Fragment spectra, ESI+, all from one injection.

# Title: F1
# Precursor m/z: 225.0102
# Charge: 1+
165.0067 ... 100 (C5H6KN2O2+)
137.0117 ... 26 (C4H6KN2O+)
146.9960 ... 16 (C5H4KN2O+)
183.0172 ... 13
155.0223 ... 7 (C4H8KN2O2+)
225.0101 ... 7 (C7H10KN2O2S+ precursor)
119.0012 ... 5 (C4H4KN2+)
Assignment: Tentative composition C7H10KN2O2S+. Confidence 0.85. Elutes at 0.3 min.

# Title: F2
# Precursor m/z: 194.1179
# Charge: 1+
194.1178 ... 100 (C11H16NO2+ precursor)
135.0440 ... 50 (C8H7O2+)
130.0167 ... 5
107.0489 ... 4 (C7H7O+)
138.0662 ... 2
181.0718 ... 1
86.0966 ... 1
Assignment: Ion formula C11H16NO2+; adduct and structure open. Confidence 0.99. Elutes at 0.4 min.

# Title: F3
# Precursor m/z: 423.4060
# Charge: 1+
423.4058 ... 100 (C25H51N4O+ precursor)
140.1433 ... 49 (C9H18N+)
310.2851 ... 14 (C18H36N3O+)
284.2689 ... 2
396.2271 ... 2
84.0808 ... 2
306.3331 ... 2
85.8858 ... 1
113.1105 ... 1
Assignment: C25H51N4O+; most likely C25H50N4O as [M+H]+. No structure assigned. Confidence 0.99. Elutes at 0.5 min.
Ranked candidates for C25H50N4O [M+H]+: 0.06 CC1(C)CC(NCCCCCCN(C=O)C2CC(C)(C)NC(C)(C)C2)CC(C)(C)N1; 0.05 2,7-bis[(2,2,6,6-tetramethylpiperidin-4-yl)amino]heptanal, CC1(C)CC(NCCCCCC(C=O)NC2CC(C)(C)NC(C)(C)C2)CC(C)(C)N1; 0.89 other

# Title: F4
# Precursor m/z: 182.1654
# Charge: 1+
182.1652 ... 100 (C10H20N3+ precursor)
165.1387 ... 78 (C10H17N2+)
111.0917 ... 62 (C6H11N2+)
97.0761 ... 52 (C5H9N2+)
138.1277 ... 21 (C9H16N+)
125.1073 ... 14 (C7H13N2+)
141.1385 ... 5 (C8H17N2+)
153.1387 ... 5 (C9H17N2+)
123.0914 ... 2
Assignment: C10H20N3+; most likely C10H19N3 as [M+H]+. No structure assigned. Confidence 0.81. Elutes at 0.5 min.

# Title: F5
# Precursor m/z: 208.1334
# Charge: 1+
208.1333 ... 100 (C12H18NO2+ precursor)
165.0910 ... 16 (C10H13O2+)
179.1066 ... 11 (C11H15O2+)
84.9598 ... 10
143.9969 ... 4
177.0913 ... 3 (C11H13O2+)
177.1147 ... 3
176.1070 ... 3 (C11H14NO+)
149.0596 ... 2 (C9H9O2+)
193.1097 ... 2
161.0835 ... 2
102.9703 ... 2
125.9864 ... 2
164.0830 ... 1
191.1059 ... 1 (C12H15O2+)
150.0674 ... 1
145.0885 ... 1
151.0750 ... 1
184.9696 ... 1
Assignment: Ion formula C12H18NO2+; adduct and structure open. Likely class: Tetrahydroisoquinolines. Confidence 1.00. Elutes at 1.8 min.

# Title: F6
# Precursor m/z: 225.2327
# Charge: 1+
225.2326 ... 100 (C14H29N2+ precursor)
154.1591 ... 70 (C10H20N+)
140.1434 ... 23 (C9H18N+)
208.2059 ... 12 (C14H26N+)
84.0812 ... 10 (C5H10N+)
138.1277 ... 10 (C9H16N+)
157.1700 ... 9 (C9H21N2+)
86.0965 ... 8 (C5H12N+)
90.9767 ... 5
161.8743 ... 2
82.0319 ... 2
118.1216 ... 2
Assignment: C14H29N2+; most likely C14H28N2 as [M+H]+. No structure assigned. Confidence 0.96. Elutes at 2.0 min.

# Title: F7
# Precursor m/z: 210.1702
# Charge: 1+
117.0910 ... 100 (C6H13O2+)
193.1434 ... 34 (C9H21O4+)
175.1329 ... 9 (C9H19O3+)
151.0385 ... 9
192.1014 ... 9
99.0805 ... 5 (C6H11O+)
Assignment: C9H24NO4+; most likely C9H20O4 as [M+NH4]+. No structure assigned. Likely class: Organooxygen compounds. Confidence 0.98. Elutes at 2.1 min.
Ranked candidates for C9H20O4 [M+NH4]+: 0.12 1-[2-(2-hydroxypropoxy)propoxy]propan-2-ol, CC(O)COCC(C)OCC(C)O; 0.08 3-[3-(3-hydroxypropoxy)propoxy]propan-1-ol, OCCCOCCCOCCCO; 0.80 other

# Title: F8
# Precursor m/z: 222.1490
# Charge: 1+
222.1489 ... 100 (C13H20NO2+ precursor)
150.0914 ... 26 (C9H12NO+)
108.0807 ... 12 (C7H10N+)
163.0750 ... 9 (C10H11O2+)
178.1227 ... 7 (C11H16NO+)
179.1065 ... 6 (C11H15O2+)
122.0964 ... 6 (C8H12N+)
204.1385 ... 6 (C13H18NO+)
119.0491 ... 5 (C8H7O+)
106.0650 ... 5 (C7H8N+)
194.1536 ... 5 (C12H20NO+)
163.0389 ... 3
205.1220 ... 3 (C13H17O2+)
99.0440 ... 3 (C5H7O2+)
91.0544 ... 3 (C7H7+)
80.0498 ... 2 (C5H6N+)
105.0697 ... 2 (C8H9+)
176.1435 ... 2 (C12H18N+)
124.1123 ... 2 (C8H14N+)
79.0543 ... 2 (C6H7+)
108.0441 ... 2 (C6H6NO+)
119.0856 ... 2 (C9H11+)
Assignment: Ion formula C13H20NO2+; adduct and structure open. Confidence 0.93. Elutes at 2.2 min.

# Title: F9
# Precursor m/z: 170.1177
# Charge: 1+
125.0960 ... 100 (C8H13O+)
97.1012 ... 95 (C7H13+)
107.0855 ... 94 (C8H11+)
170.1175 ... 83 (C9H16NO2+ precursor)
83.0856 ... 58 (C6H11+)
124.1121 ... 50 (C8H14N+)
135.0803 ... 44 (C9H11O+)
79.0544 ... 38 (C6H7+)
142.1226 ... 35 (C8H16NO+)
153.0910 ... 20 (C9H13O2+)
93.0700 ... 18 (C7H9+)
100.1120 ... 16 (C6H14N+)
109.1013 ... 12 (C8H13+)
81.0699 ... 11 (C6H9+)
152.1073 ... 11 (C9H14NO+)
86.0599 ... 10 (C4H8NO+)
100.0758 ... 5 (C5H10NO+)
111.0802 ... 3
87.9559 ... 2
84.0810 ... 2
91.0541 ... 2
117.0697 ... 2
Assignment: Ion formula C9H16NO2+; adduct and structure open. Confidence 1.00. Elutes at 2.4 min.

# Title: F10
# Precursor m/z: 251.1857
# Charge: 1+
117.0910 ... 100 (C6H13O2+)
251.1850 ... 18 (C12H27O5+ precursor)
175.1330 ... 15 (C9H19O3+)
193.0837 ... 11
99.0806 ... 7 (C6H11O+)
85.8741 ... 5
135.0284 ... 5
163.0725 ... 4
116.0093 ... 4
83.0987 ... 4
115.9537 ... 4
Assignment: C12H27O5+; most likely C12H26O5 as [M+H]+. No structure assigned. Likely class: Organooxygen compounds. Confidence 0.96. Elutes at 2.7 min.
Ranked candidates for C12H26O5 [M+H]+: 0.29 CC(O)COCC(C)OC(C)COCC(C)O; 0.18 Tetrapropylene glycol, CC(O)COC(C)COC(C)COC(C)CO; 0.17 CC(O)COC(C)COCC(C)OCC(C)O; 0.09 1-[2-[2-(2-hydroxypropoxy)propoxy]propoxy]propan-2-ol, CC(O)COCC(C)OCC(C)OCC(C)O; 0.09 3-[3-[3-(3-hydroxypropoxy)propoxy]propoxy]propan-1-ol, OCCCOCCCOCCCOCCCO; 0.18 other

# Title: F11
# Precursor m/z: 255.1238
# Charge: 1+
255.1236 ... 100 (C14H15N4O+ precursor)
240.1008 ... 27
171.0918 ... 4 (C11H11N2+)
198.1024 ... 1 (C12H12N3+)
130.0655 ... 1
85.8751 ... 1
199.0864 ... 1
173.0761 ... 1
181.0613 ... 1
Assignment: C14H15N4O+; most likely C14H14N4O as [M+H]+. No structure assigned. Confidence 0.97. Elutes at 2.8 min.
Ranked candidates for C14H14N4O [M+H]+: 0.44 [H]N=C1N(C)C(=O)C(=Cc2c[nH]c3ccccc23)N1C; 0.18 CN=C1N=C(O)C(=Cc2c[nH]c3ccccc23)N1C; 0.09 CNc1nc(C=C2C=Nc3ccccc32)c(O)n1C; 0.29 other

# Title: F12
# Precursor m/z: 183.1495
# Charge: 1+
156.1384 ... 100 (C9H18NO+)
113.9637 ... 56
100.0757 ... 51 (C5H10NO+)
131.9742 ... 26
183.1490 ... 14 (C10H19N2O+ precursor)
159.9692 ... 13
141.9586 ... 11
85.0649 ... 10 (C5H9O+)
83.0493 ... 5 (C5H7O+)
90.9477 ... 4
98.9842 ... 3
Assignment: C10H19N2O+; most likely C10H18N2O as [M+H]+. No structure assigned. Confidence 0.94. Elutes at 3.0 min.

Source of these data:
Organism: Tunicata
Instrument: 6545 Q-TOF LC/MS
Preparation in this study: Tunicate extracts, some SPE fractions, analysed on an Agilent 6545 Q-TOF LC/MS.
Material: tunicate
Method: Agilent 6545 Q-TOF LC/MS
Dataset: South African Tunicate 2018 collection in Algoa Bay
